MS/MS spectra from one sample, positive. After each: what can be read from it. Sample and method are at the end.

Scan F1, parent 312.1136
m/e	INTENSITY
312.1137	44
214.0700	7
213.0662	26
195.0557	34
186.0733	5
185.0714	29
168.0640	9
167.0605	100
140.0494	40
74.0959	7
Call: C20H14N3O+; most likely C20H13N3O as [M+H]+. No structure assigned. Confidence 0.97. RT = 13.9 min.
Structure candidates for C20H13N3O [M+H]+, most likely first: (1H-Indol-3-yl)(9H-pyrido[3,4-b]indol-1-yl)methanone, O=C(c1c[nH]c2ccccc12)c1nccc2c1[nH]c1ccccc12 50% | Marinoquinoline F, O=C(c1c[nH]c2ccccc12)c1nc2ccccc2c2cc[nH]c12 12% | something else 38%
Assigned peaks: m/z 312.1137 precursor | m/z 195.0557 C12H7N2O+ | m/z 185.0714 C11H9N2O+ | m/z 167.0605 C11H7N2+ | m/z 140.0494 C10H6N+

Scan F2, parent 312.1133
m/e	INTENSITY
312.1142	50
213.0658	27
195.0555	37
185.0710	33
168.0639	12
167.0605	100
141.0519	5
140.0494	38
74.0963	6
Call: C20H14N3O+; most likely C20H13N3O as [M+H]+. No structure assigned. Confidence 0.97. RT = 14.0 min.
Structure candidates for C20H13N3O [M+H]+, most likely first: (1H-Indol-3-yl)(9H-pyrido[3,4-b]indol-1-yl)methanone, O=C(c1c[nH]c2ccccc12)c1nccc2c1[nH]c1ccccc12 50% | Marinoquinoline F, O=C(c1c[nH]c2ccccc12)c1nc2ccccc2c2cc[nH]c12 12% | something else 38%
Assigned peaks: m/z 312.1142 precursor | m/z 195.0555 C12H7N2O+ | m/z 185.0710 C11H9N2O+ | m/z 167.0605 C11H7N2+ | m/z 140.0494 C10H6N+

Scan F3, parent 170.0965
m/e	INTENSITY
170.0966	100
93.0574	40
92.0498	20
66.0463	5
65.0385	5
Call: Ion formula C12H12N+; adduct and structure open. Confidence 1.00. RT = 14.1 min.
Assigned peaks: m/z 170.0966 precursor | m/z 93.0574 C6H7N+• | m/z 92.0498 C6H6N+ loss of C6H6 | m/z 65.0385 C5H5+

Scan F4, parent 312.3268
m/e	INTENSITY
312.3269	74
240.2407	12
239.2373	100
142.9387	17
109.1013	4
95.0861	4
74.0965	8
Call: Ion formula C20H42NO+; adduct and structure open. Confidence 0.99. RT = 14.8 min.
Structure candidates for C20H42NO [M]+, most likely first: ethyl-dimethyl-(5-oxohexadecyl)azanium, CCCCCCCCCCCC(=O)CCCC[N+](C)(C)CC 17% | something else 83%
Assigned peaks: m/z 312.3269 precursor | m/z 239.2373 C16H31O+ loss of C4H11N | m/z 95.0861 C7H11+ | m/z 74.0965 C4H12N+

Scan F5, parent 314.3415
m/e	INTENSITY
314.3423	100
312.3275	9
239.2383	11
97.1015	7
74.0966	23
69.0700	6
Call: Ion formula C20H44NO+; adduct and structure open. Confidence 0.93. RT = 14.9 min.
Assigned peaks: m/z 314.3423 precursor | m/z 97.1015 C7H13+ | m/z 74.0966 C4H12N+ | m/z 69.0700 C5H9+

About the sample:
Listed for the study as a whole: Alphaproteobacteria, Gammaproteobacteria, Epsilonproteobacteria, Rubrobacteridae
Instrument: maXis
Preparation in this study: Cultures (100 mL, mostly ASW/HD 1:10) grown 3-5 days; biomass extracted with acetone, reconstituted in acetonitrile; UPLC C18 column, positive ESI, Bruker maXis HD QToF, data-dependent MS/MS.
Run details: extract: acetone extract of biomass; method: C18 reversed phase, positive ESI, maXis QToF; material: bacterial cells
Data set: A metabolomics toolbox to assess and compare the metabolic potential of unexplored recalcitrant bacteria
